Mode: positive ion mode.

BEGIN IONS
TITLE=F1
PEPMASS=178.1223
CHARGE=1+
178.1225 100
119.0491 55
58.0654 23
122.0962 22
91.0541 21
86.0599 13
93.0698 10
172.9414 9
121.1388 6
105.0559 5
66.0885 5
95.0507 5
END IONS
Ion C11H16NO+, likely [M+H]+ of C11H15NO; structure open. Class: Benzene and substituted derivatives. RT = 174 s.
Assigned peaks: 58.0654 C3H8N+ (loss of C8H8O); 86.0599 C4H8NO+ (loss of C7H8); 91.0541 C7H7+ (loss of C4H9NO); 93.0698 C7H9+ (loss of C4H7NO); 119.0491 C8H7O+ (loss of C3H9N); 122.0962 C8H12N+ (loss of C3H4O); 178.1225 precursor
Structure candidates for C11H15NO [M+H]+, most likely first: 4-methyl-N-propylbenzamide, CCCNC(=O)c1ccc(C)cc1, p=0.11; 3-methyl-N-propylbenzamide, CCCNC(=O)c1cccc(C)c1, p=0.06; none of these, p=0.83

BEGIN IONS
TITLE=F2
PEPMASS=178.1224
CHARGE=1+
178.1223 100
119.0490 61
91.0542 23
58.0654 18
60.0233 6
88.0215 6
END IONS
The ion is C11H16NO+. Class: Benzene and substituted derivatives. RT = 341 s.
Assigned peaks: 58.0654 C3H8N+ (loss of C8H8O); 91.0542 C7H7+ (loss of C4H9NO); 119.0490 C8H7O+ (loss of C3H9N); 178.1223 precursor
Structure candidates for C11H16NO [M]+, most likely first: (3-formylphenyl)methyl-trimethylazanium, C[N+](C)(C)Cc1cccc(C=O)c1, p=0.34; (2-formylphenyl)methyl-trimethylazanium, C[N+](C)(C)Cc1ccccc1C=O, p=0.27; trimethyl(phenacyl)azanium, C[N+](C)(C)CC(=O)c1ccccc1, p=0.16; (4-formylphenyl)methyl-trimethylazanium, C[N+](C)(C)Cc1ccc(C=O)cc1, p=0.04; none of these, p=0.19

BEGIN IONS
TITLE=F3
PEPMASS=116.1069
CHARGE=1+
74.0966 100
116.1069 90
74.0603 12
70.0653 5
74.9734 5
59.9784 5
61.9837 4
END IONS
The ion is C6H14NO+. RT = 582 s.
Assigned peaks: 70.0653 C4H8N+ (loss of C2H6O); 74.0603 C3H8NO+ (loss of C3H6); 74.0966 C4H12N+ (loss of C2H2O); 116.1069 precursor

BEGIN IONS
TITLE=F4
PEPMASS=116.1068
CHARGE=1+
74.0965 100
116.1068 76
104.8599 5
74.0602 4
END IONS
The ion is C6H14NO+. Class: Carboxylic acids and derivatives. RT = 659 s.
Assigned peaks: 74.0602 C3H8NO+ (loss of C3H6); 74.0965 C4H12N+ (loss of C2H2O); 116.1068 precursor

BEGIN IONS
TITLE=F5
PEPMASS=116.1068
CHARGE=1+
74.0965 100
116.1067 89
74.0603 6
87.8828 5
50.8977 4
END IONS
The ion is C6H14NO+. Class: Carboxylic acids and derivatives. RT = 681 s.
Assigned peaks: 74.0603 C3H8NO+ (loss of C3H6); 74.0965 C4H12N+ (loss of C2H2O); 116.1067 precursor

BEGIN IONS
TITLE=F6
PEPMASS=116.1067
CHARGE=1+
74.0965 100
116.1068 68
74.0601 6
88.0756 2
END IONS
The ion is C6H14NO+. Class: Carboxylic acids and derivatives. RT = 704 s.
Assigned peaks: 74.0601 C3H8NO+ (loss of C3H6); 74.0965 C4H12N+ (loss of C2H2O); 116.1068 precursor

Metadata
Source given for the study: environmental samples
MS platform: Q Exactive
Study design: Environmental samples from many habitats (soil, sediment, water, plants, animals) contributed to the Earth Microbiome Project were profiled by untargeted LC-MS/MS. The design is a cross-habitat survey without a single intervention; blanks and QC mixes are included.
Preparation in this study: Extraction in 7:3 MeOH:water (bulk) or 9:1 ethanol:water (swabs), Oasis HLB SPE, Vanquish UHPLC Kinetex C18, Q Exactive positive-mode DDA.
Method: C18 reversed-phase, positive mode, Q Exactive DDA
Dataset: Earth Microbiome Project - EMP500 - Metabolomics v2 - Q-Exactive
